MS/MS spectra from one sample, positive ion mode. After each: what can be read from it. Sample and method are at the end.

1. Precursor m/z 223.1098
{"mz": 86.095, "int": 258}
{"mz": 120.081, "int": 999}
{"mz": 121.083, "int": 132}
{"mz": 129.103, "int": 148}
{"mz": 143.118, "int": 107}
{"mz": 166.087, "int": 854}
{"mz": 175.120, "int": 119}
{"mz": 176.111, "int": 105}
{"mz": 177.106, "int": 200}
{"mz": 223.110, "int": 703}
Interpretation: [M+H]+ of C11H14N2O3: Glycyl-phenylalanine, NCC(=O)NC(Cc1ccccc1)C(=O)O, or an isomer much like it. Class: Carboxylic acids and derivatives. Estimated probability 0.94. Elutes at 105 s.
Chance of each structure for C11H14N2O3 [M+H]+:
Glycyl-phenylalanine, NCC(=O)NC(Cc1ccccc1)C(=O)O (94%)
other (6%)
Peak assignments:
223.110 C11H15N2O3+ (precursor)
166.087 C9H12NO2+ (C2H3NO lost)
120.081 C8H10N+ (C3H5NO3 lost)

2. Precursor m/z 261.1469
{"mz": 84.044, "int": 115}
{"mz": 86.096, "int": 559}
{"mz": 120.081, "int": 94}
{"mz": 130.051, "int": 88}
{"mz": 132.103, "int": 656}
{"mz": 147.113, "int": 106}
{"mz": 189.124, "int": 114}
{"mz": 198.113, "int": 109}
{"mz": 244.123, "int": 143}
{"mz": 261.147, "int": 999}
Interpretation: Formula C11H20N2O5, ion [M+H]+. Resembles gamma-Glutamylleucine (CC(C)CC(NC(=O)CCC(N)C(=O)O)C(=O)O) but not peak for peak; possibly an isomer. Class: Organic acids and derivatives > Carboxylic acids and derivatives. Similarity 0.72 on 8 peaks. Elutes at 109 s.
Peak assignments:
261.147 C11H21N2O5+ (precursor)
198.113 C10H16NO3+ (CH5NO2 lost)
132.103 C6H14NO2+ (C5H7NO3 lost)
130.051 C5H8NO3+ (C6H13NO2 lost)
86.096 C5H12N+ (C6H9NO5 lost)
84.044 C4H6NO+ (C7H15NO4 lost)

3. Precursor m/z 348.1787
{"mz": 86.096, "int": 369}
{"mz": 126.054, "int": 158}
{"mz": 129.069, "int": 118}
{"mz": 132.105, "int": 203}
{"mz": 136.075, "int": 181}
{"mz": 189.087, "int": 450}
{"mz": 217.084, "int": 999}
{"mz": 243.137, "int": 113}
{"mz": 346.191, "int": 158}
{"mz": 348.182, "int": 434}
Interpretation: Likely formula C14H25N3O7 ([M+H]+, ion C14H26N3O7+). Estimated probability 0.96. Elutes at 110 s.
Peak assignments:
348.182 C14H26N3O7+ (precursor)
243.137 C11H19N2O4+ (C3H7NO3 lost)
217.084 C8H13N2O5+ (C6H13NO2 lost)
189.087 C7H13N2O4+ (C7H13NO3 lost)
126.054 C6H8NO2+
86.096 C5H12N+

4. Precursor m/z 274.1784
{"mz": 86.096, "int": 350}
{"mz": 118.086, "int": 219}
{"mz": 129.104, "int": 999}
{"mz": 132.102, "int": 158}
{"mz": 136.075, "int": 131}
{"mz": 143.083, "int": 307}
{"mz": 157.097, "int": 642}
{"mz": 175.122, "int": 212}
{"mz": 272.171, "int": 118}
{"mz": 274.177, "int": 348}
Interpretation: Likely formula C12H23N3O4 ([M+H]+, ion C12H24N3O4+). Estimated probability 0.97. Elutes at 111 s.
Peak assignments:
157.097 C7H13N2O2+ (C5H11NO2 lost)
143.083 C6H11N2O2+ (C6H13NO2 lost)
136.075 C8H10NO+ (C4H14N2O3 lost)
132.102 C6H14NO2+ (C6H10N2O2 lost)
129.104 C6H13N2O+ (C6H11NO3 lost)
118.086 C5H12NO2+ (C7H12N2O2 lost)
86.096 C5H12N+ (C7H12N2O4 lost)

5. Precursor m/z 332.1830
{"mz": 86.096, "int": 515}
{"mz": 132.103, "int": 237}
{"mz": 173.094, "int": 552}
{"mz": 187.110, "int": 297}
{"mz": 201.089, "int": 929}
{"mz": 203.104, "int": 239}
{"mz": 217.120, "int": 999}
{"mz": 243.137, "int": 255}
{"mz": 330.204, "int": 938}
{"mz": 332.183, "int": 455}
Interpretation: Likely formula C14H25N3O6 ([M+H]+, ion C14H26N3O6+). Estimated probability 0.98. Elutes at 114 s.
Chance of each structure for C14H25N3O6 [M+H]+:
Glu-Ala-Leu, CC(C)CC(NC(=O)C(C)NC(=O)C(N)CCC(=O)O)C(=O)O (7%)
Glu-Ala-Ile, CCC(C)C(NC(=O)C(C)NC(=O)C(N)CCC(=O)O)C(=O)O (4%)
other (89%)
Peak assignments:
332.183 C14H26N3O6+ (precursor)
243.137 C11H19N2O4+ (C3H7NO2 lost)
217.120 C9H17N2O4+ (C5H9NO2 lost)
203.104 C8H15N2O4+ (C6H11NO2 lost)
201.089 C8H13N2O4+ (C6H13NO2 lost)
187.110 C8H15N2O3+ (C6H11NO3 lost)
173.094 C7H13N2O3+ (C7H13NO3 lost)
132.103 C6H14NO2+
86.096 C5H12N+

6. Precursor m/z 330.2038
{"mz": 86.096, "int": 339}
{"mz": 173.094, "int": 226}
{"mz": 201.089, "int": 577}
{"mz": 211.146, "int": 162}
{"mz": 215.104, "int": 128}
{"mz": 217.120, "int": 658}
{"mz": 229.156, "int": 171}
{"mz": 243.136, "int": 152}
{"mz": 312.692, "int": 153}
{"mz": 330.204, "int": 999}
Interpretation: Likely formula C15H27N3O5 ([M+H]+, ion C15H28N3O5+). Estimated probability 0.91. Elutes at 115 s.
Peak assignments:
330.204 C15H28N3O5+ (precursor)
243.136 C11H19N2O4+ (C4H9NO lost)
229.156 C11H21N2O3+ (C4H7NO2 lost)
217.120 C9H17N2O4+ (C6H11NO lost)
215.104 C9H15N2O4+ (C6H13NO lost)
211.146 C11H19N2O2+ (C4H9NO3 lost)
201.089 C8H13N2O4+ (C7H15NO lost)
173.094 C7H13N2O3+ (C8H15NO2 lost)
86.096 C5H12N+

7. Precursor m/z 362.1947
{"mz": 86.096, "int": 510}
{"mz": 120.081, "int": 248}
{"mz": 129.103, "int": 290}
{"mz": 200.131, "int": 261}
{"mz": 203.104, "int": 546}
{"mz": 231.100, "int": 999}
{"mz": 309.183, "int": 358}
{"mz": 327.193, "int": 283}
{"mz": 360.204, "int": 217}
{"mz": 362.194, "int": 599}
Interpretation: Likely formula C15H27N3O7 ([M+H]+, ion C15H28N3O7+). Estimated probability 0.91. Elutes at 116 s.
Peak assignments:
362.194 C15H28N3O7+ (precursor)
231.100 C9H15N2O5+ (C6H13NO2 lost)
203.104 C8H15N2O4+ (C7H13NO3 lost)
129.103 C6H13N2O+
120.081 C8H10N+
86.096 C5H12N+

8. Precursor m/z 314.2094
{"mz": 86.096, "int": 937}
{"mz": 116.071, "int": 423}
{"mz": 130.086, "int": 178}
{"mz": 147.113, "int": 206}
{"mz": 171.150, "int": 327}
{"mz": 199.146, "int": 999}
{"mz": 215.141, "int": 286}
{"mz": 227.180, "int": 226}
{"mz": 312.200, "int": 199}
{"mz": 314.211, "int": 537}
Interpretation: Likely formula C15H27N3O4 ([M+H]+, ion C15H28N3O4+). Estimated probability 0.93. Elutes at 125 s.
Peak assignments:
314.211 C15H28N3O4+ (precursor)
215.141 C10H19N2O3+ (C5H9NO lost)
199.146 C10H19N2O2+ (C5H9NO2 lost)
171.150 C9H19N2O+ (C6H9NO3 lost)
147.113 C6H15N2O2+ (C9H13NO2 lost)
130.086 C6H12NO2+ (C9H16N2O2 lost)
116.071 C5H10NO2+ (C10H18N2O2 lost)
86.096 C5H12N+

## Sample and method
Source: Mus musculus
Mass spectrometer: maXis
Study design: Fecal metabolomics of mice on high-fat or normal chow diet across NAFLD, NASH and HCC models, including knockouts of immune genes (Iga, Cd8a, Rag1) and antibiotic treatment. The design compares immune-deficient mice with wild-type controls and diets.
Material: feces
Method: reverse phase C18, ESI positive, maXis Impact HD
Antibiotics: none
Health: obese, CD8KO
Strain: C57Bl/6
Genotype: Cd8a knockout
Treatment: high-fat diet
Time: 11 months
Extract: ethanol-water (9:1)
Project: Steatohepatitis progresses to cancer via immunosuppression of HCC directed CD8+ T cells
